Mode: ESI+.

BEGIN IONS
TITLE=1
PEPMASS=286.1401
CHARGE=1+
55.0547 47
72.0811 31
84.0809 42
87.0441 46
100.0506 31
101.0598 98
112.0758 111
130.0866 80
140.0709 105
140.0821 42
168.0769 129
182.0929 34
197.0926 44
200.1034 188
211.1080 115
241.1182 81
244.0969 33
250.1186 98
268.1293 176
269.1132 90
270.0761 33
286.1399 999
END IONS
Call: Composition C12H20N3O5+; not identified further. Confidence 0.97. Retention 27 s.

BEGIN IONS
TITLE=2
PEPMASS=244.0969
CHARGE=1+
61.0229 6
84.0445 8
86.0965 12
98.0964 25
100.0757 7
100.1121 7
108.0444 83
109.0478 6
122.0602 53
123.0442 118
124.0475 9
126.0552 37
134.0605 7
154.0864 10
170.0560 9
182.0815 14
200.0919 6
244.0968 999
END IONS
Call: Main product ions: 123.0442 C7H7O2+, 108.0444 C6H6NO+. C14H14NO3+; most likely C14H13NO3 as [M+H]+. No structure assigned. Confidence 0.85. Retention 40 s.

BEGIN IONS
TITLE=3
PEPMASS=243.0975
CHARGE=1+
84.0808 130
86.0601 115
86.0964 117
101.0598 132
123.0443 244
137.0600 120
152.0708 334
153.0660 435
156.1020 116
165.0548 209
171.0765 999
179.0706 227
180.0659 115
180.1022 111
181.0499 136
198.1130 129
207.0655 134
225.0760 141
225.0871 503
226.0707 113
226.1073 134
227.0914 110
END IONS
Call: Fragments: 225.0871 C10H13N2O4+, 171.0765 C7H11N2O3+, 153.0660 C7H9N2O2+. Composition C10H15N2O5+; not identified further. Confidence 0.99. Retention 52 s.

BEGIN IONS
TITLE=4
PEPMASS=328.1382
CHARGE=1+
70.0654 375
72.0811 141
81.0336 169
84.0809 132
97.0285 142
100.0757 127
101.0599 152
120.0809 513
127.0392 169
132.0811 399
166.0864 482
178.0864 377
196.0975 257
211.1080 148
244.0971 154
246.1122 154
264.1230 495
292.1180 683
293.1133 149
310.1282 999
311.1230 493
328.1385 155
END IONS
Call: Assigned ions: 310.1282 C15H20NO6+, 292.1180 C15H18NO5+, 120.0809 C8H10N+. C15H22NO7+; most likely C15H21NO7 as [M+H]+. No structure assigned. Confidence 0.82. Retention 32 s.

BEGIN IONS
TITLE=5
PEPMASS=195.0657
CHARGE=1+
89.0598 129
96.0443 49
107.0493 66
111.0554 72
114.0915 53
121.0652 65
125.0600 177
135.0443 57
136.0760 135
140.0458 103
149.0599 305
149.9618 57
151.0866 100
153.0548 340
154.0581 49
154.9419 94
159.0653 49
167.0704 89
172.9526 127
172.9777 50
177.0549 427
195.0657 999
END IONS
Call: Assigned ions: 177.0549 C10H9O3+, 153.0548 C8H9O3+, 149.0599 C9H9O2+, 125.0600 C7H9O2+. C10H11O4+; most likely C10H10O4 as [M+H]+. No structure assigned. Confidence 0.95. Retention 62 s.

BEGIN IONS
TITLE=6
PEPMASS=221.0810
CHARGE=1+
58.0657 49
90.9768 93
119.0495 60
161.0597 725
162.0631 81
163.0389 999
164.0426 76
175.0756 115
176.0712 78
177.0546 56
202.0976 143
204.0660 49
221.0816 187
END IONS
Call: Fragments: 163.0389 C9H7O3+, 161.0597 C10H9O2+. Composition C12H13O4+; not identified further. Confidence 1.00. Retention 117 s.

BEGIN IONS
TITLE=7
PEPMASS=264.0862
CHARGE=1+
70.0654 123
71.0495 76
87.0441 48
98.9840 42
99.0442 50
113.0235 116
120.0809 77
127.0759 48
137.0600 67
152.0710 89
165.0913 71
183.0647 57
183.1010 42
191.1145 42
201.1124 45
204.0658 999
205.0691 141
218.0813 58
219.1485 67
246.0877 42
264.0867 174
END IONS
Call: Assigned ions: 204.0658 C11H10NO3+, 152.0710 C8H10NO2+, 113.0235 C5H5O3+, 70.0654 C4H8N+. C13H14NO5+; most likely C13H13NO5 as [M+H]+. No structure assigned. Confidence 0.75. Retention 89 s.

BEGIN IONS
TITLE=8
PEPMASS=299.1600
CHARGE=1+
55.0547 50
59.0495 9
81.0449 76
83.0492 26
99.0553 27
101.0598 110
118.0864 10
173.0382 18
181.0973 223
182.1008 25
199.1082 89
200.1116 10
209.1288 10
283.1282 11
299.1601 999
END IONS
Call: Best ion formula, uncertain: C14H23N2O5+. Another ion of the same compound would help confirm this. Confidence 0.71. Retention 30 s.

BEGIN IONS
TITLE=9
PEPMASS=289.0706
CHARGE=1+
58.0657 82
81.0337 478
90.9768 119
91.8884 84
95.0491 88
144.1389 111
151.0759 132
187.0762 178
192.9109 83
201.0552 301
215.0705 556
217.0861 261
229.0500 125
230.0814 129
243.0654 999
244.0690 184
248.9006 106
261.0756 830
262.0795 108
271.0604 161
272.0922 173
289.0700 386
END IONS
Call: Fragment formulas: 261.0756 C14H13O5+, 243.0654 C14H11O4+, 215.0705 C13H11O3+. C15H13O6+; most likely C15H12O6 as [M+H]+. No structure assigned. Confidence 0.83. Retention 79 s.

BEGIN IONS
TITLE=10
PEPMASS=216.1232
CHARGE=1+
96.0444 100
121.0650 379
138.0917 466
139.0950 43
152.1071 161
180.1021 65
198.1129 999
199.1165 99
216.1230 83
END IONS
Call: Fragment formulas: 198.1129 C10H16NO3+, 180.1021 C10H14NO2+, 152.1071 C9H14NO+, 138.0917 C8H12NO+, 121.0650 C8H9O+. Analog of swainsonine (OC1CN2CCCC(O)C2C1O); mass difference +42.0106, +C2H2O. Ion C10H18NO4+, neutral C10H17NO4. The formula is firmer than the structure. Retention 45 s.

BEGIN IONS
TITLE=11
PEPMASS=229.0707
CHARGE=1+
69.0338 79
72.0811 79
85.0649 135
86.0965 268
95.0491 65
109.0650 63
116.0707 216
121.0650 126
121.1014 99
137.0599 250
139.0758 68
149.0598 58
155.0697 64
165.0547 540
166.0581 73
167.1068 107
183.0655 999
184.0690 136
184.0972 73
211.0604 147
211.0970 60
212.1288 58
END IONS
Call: Main product ions: 183.0655 C9H11O4+, 165.0547 C9H9O3+. Best formula C10H12O6 as [M+H]+; not identified further. Retention 91 s.

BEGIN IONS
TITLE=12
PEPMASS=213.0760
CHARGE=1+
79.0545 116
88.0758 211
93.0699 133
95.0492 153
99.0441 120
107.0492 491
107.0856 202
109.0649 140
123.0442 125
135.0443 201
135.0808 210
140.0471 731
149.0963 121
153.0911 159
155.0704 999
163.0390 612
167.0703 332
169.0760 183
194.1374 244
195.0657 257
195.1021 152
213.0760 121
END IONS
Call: Peaks explained: 167.0703 C9H11O3+, 163.0390 C9H7O3+, 155.0704 C8H11O3+, 107.0492 C7H7O+. Best formula C10H12O5 as [M+H]+; not identified further. Retention 124 s.

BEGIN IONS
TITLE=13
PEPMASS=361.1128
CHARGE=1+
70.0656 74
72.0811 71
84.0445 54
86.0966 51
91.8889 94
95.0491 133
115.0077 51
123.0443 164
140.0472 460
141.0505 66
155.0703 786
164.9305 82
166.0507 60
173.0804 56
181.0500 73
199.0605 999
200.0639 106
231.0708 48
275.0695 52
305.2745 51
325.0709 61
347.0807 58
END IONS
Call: Fragments: 199.0605 C9H11O5+, 155.0703 C8H11O3+, 123.0443 C7H7O2+, 95.0491 C6H7O+. C15H21O10+; most likely C15H20O10 as [M+H]+. No structure assigned. Likely class: Tannins. Confidence 0.96. Retention 59 s.
Possible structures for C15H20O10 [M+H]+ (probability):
- Benzoic acid + 1O, 2MeO, O-Hex, COc1cc(C(=O)OC2OC(CO)C(O)C(O)C2O)cc(OC)c1O (0.29)
- Glucosyringic acid, COc1cc(C(=O)O)cc(OC)c1OC1OC(CO)C(O)C(O)C1O (0.13)
- something else (0.58)

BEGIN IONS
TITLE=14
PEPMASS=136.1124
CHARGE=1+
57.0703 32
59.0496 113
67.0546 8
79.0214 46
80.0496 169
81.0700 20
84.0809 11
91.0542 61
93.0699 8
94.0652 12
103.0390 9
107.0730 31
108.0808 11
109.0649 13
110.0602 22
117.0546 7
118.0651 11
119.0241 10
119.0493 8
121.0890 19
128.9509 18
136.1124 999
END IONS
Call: Peaks explained: 108.0808 C7H10N+, 94.0652 C6H8N+, 91.0542 C7H7+, 81.0700 C6H9+, 80.0496 C5H6N+, 57.0703 C4H9+. Composition C9H14N+; not identified further. Confidence 0.98. Retention 28 s.

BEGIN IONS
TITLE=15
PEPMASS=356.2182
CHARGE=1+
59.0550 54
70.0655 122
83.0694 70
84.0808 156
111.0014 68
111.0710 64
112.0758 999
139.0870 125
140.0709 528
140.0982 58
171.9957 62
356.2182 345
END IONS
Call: Peaks explained: 140.0709 C7H10NO2+, 112.0758 C6H10NO+. C17H30N3O5+; most likely C17H29N3O5 as [M+H]+. No structure assigned. Confidence 0.95. Retention 102 s.

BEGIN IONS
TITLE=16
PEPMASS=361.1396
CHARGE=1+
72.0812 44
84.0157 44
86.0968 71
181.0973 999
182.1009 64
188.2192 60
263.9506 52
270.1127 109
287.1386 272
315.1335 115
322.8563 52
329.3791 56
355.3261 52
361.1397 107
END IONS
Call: Assigned ions: 315.1335 C17H19N2O4+, 287.1386 C16H19N2O3+, 270.1127 C16H16NO3+, 181.0973 C9H13N2O2+. C18H21N2O6+; most likely C18H20N2O6 as [M+H]+. No structure assigned. Confidence 0.90. Retention 91 s.

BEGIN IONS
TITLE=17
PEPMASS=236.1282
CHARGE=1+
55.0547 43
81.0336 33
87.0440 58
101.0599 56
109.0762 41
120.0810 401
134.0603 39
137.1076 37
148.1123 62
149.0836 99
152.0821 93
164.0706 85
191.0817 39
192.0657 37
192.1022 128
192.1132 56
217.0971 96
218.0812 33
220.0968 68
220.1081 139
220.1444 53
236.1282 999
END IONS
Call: Peaks explained: 220.0968 C12H14NO3+, 192.1022 C11H14NO2+, 164.0706 C9H10NO2+, 148.1123 C10H14N+, 120.0810 C8H10N+, 87.0440 C4H7O2+. C13H18NO3+; most likely C13H17NO3 as [M+H]+. No structure assigned. Confidence 0.93. Retention 39 s.

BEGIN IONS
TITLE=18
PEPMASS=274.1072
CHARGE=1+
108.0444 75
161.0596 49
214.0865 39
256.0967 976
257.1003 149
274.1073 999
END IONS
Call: Peaks explained: 256.0967 C15H14NO3+, 108.0444 C6H6NO+. C15H16NO4+; most likely C15H15NO4 as [M+H]+. No structure assigned. Confidence 0.74. Retention 120 s.

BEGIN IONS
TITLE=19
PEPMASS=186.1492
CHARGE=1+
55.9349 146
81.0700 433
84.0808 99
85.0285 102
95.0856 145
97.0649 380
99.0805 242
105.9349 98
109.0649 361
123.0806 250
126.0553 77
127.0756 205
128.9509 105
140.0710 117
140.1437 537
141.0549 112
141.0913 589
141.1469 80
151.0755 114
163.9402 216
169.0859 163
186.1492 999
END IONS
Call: Fragments: 141.0913 C8H13O2+, 140.1437 C9H18N+, 81.0700 C6H9+. C10H20NO2+; most likely C10H19NO2 as [M+H]+. No structure assigned. Likely class: Carboxylic acids and derivatives. Confidence 0.95. Retention 50 s.

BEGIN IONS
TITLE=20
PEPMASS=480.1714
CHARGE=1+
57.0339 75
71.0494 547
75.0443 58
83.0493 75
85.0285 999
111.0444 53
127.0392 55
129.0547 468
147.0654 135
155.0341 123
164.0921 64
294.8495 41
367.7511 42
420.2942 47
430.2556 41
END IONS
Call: Main product ions: 155.0341 C7H7O4+, 147.0654 C6H11O4+, 129.0547 C6H9O3+, 85.0285 C4H5O2+, 83.0493 C5H7O+, 71.0494 C4H7O+. C19H30NO13+; most likely C19H26O13 as [M+NH4]+. No structure assigned. Likely class: Organooxygen compounds. Confidence 0.99. Retention 69 s.

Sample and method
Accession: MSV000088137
